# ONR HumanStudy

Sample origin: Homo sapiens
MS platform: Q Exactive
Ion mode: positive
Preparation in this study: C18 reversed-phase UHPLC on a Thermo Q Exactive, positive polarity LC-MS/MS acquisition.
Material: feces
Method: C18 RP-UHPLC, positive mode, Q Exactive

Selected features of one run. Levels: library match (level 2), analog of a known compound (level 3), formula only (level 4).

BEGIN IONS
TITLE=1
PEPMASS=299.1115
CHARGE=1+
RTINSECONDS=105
153.055 32 C8H9O3+ (C6H10O4 lost)
185.081 100 C9H13O4+ (C5H6O3 lost)
194.057 92
195.063 21
209.081 41 C11H13O4+ (C3H6O3 lost)
223.054 60
235.096 22 C13H15O4+ (CH2O2 + H2O lost)
251.091 33 C13H15O5+ (CH4O2 lost)
259.064 62
268.070 63
END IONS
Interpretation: Ion formula C14H19O7+; adduct and structure open. Confidence 0.98.

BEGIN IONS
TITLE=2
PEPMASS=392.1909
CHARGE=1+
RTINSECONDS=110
57.070 4 C4H9+
71.086 7 C5H11+
107.049 4 C7H7O+
149.023 45 C8H5O3+
150.027 9
163.075 10 C10H11O2+
167.034 4 C8H7O4+
167.070 8 C9H11O3+
195.102 100 C11H15O3+ (C6H15NO6 lost)
196.105 15
END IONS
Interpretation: Likely formula C17H26O9 ([M+NH4]+, ion C17H30NO9+). Confidence 0.99.
Possible structures for C17H26O9 [M+NH4]+ (probability): 0.26 CCC(O)c1cc(OC)c(OC2OC(CO)C(O)C(O)C2O)c(OC)c1; 0.74 not listed

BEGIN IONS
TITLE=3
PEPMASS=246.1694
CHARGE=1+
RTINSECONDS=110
81.070 26 C6H9+ (C6H15NO4 lost)
95.049 51 C6H7O+ (C6H17NO3 lost)
99.044 100 C5H7O2+ (C7H17NO2 lost)
109.065 38 C7H9O+ (C5H15NO3 lost)
135.080 19 C9H11O+ (C3H13NO3 lost)
151.112 33 C10H15O+ (C2H9NO3 lost)
153.091 60 C9H13O2+ (C3H11NO2 lost)
169.122 42 C10H17O2+ (C2H7NO2 lost)
209.117 22
211.133 78 C12H19O3+ (H2O + NH3 lost)
END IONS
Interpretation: Likely formula C12H20O4 ([M+NH4]+, ion C12H24NO4+). Confidence 0.95.

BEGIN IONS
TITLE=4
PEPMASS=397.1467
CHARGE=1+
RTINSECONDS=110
70.066 1
167.071 4 C9H11O3+
181.050 2 C9H9O4+
185.044 8 C8H9O5+
205.051 6 C11H9O4+ (C6H17NaO5 lost)
234.086 11
235.098 15 C13H15O4+ (C4H11NaO5 lost)
236.100 2
397.146 100 C17H26NaO9+ precursor
END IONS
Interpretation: Likely formula C17H26O9 ([M+Na]+, ion C17H26NaO9+). Confidence 0.98.

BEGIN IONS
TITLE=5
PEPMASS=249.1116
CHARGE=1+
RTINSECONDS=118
129.070 8 C10H9+ (C4H8O4 lost)
131.086 12 C10H11+ (C4H6O4 lost)
159.080 22 C11H11O+ (C3H6O3 lost)
187.075 17 C12H11O2+ (C2H6O2 lost)
189.091 12 C12H13O2+ (C2H4O2 lost)
203.938 11
204.078 9
208.944 13
226.954 21
249.112 100 C14H17O4+ precursor
END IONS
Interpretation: Ion formula C14H17O4+; adduct and structure open. Confidence 0.99.

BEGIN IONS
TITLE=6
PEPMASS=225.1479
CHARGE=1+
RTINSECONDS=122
99.044 79 C5H7O2+ (C8H14O lost)
107.086 80 C8H11+ (C5H10O3 lost)
119.086 56 C9H11+ (C4H10O3 lost)
121.101 93 C9H13+ (C4H8O3 lost)
123.080 96 C8H11O+ (C5H10O2 lost)
139.075 100 C8H11O2+ (C5H10O lost)
149.096 87 C10H13O+ (C3H8O2 lost)
163.112 77 C11H15O+ (C2H6O2 lost)
181.122 58 C11H17O2+ (C2H4O lost)
207.141 56
END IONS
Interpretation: Ion formula C13H21O3+; adduct and structure open. Confidence 1.00.

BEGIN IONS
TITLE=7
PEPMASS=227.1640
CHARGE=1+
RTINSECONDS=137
71.049 37 C4H7O+ (C9H16O2 lost)
99.044 27 C5H7O2+ (C8H16O lost)
99.080 27 C6H11O+ (C7H12O2 lost)
109.101 45 C8H13+ (C5H10O3 lost)
123.080 100 C8H11O+ (C5H12O2 lost)
133.101 39 C10H13+ (C3H10O3 lost)
151.112 56 C10H15O+ (C3H8O2 lost)
163.940 29
191.143 27 C13H19O+ (2 H2O lost)
209.153 48 C13H21O2+ (H2O lost)
END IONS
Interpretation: Ion formula C13H23O3+; adduct and structure open. Confidence 1.00.

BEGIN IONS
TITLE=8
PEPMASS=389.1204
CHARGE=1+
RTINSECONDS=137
149.023 15 C8H5O3+
177.016 6 C7H6NaO4+
192.039 100
193.043 10
211.097 4 C11H15O4+ (C7H7NaO4 lost)
389.120 68 C18H22NaO8+ precursor
END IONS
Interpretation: Likely formula C18H22O8 ([M+Na]+, ion C18H22NaO8+). Confidence 0.97.
Possible structures for C18H22O8 [M+Na]+ (probability): 0.15 COc1cc(C(O)C(CO)Oc2c(OC)cc(O)cc2OC)ccc1O; 0.03 COc1cc(C(O)COc2c(OC)cc(O)cc2OC)cc(OC)c1O (in silico); 0.82 not listed

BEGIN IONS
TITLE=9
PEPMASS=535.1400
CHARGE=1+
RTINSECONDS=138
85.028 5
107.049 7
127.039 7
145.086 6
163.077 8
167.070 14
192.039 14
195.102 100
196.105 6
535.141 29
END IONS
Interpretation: Unknown.

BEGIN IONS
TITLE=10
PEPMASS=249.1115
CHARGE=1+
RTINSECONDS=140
129.070 9 C10H9+ (C4H8O4 lost)
131.086 12 C10H11+ (C4H6O4 lost)
159.080 23 C11H11O+ (C3H6O3 lost)
187.075 20 C12H11O2+ (C2H6O2 lost)
189.091 11 C12H13O2+ (C2H4O2 lost)
203.938 10
204.078 11
208.943 10
226.954 16
249.112 100 C14H17O4+ precursor
END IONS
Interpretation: Ion formula C14H17O4+; adduct and structure open. Confidence 1.00.

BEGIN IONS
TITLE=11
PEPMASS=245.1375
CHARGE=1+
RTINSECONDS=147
81.070 25 C6H9+ (C6H12O5 lost)
95.085 20 C7H11+ (C5H10O5 lost)
97.101 78 C7H13+ (C5H8O5 lost)
107.085 30 C8H11+ (C4H10O5 lost)
125.096 100 C8H13O+ (C4H8O4 lost)
189.112 79 C9H17O4+ (C3H4O lost)
193.122 54
211.133 94
227.128 31 C12H19O4+ (H2O lost)
245.137 64 C12H21O5+ precursor
END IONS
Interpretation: Ion formula C12H21O5+; adduct and structure open. Confidence 1.00.

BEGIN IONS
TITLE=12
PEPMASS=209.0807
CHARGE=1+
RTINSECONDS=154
55.018 80 C3H3O+ (C8H10O3 lost)
57.034 46
103.054 21 C8H7+ (C3H6O4 lost)
121.065 35 C8H9O+ (C3H4O3 lost)
131.049 20 C9H7O+ (C2H6O3 lost)
145.028 38 C9H5O2+ (C2H8O2 lost)
149.060 51 C9H9O2+ (C2H4O2 lost)
177.055 100 C10H9O3+ (CH4O lost)
191.070 53 C11H11O3+ (H2O lost)
209.081 70 C11H13O4+ precursor
END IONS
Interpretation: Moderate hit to Sinapaldehyde, COc1cc(C=CC=O)cc(OC)c1O; C11H12O4 as [M+H]+. The formula is firmer than the structure.
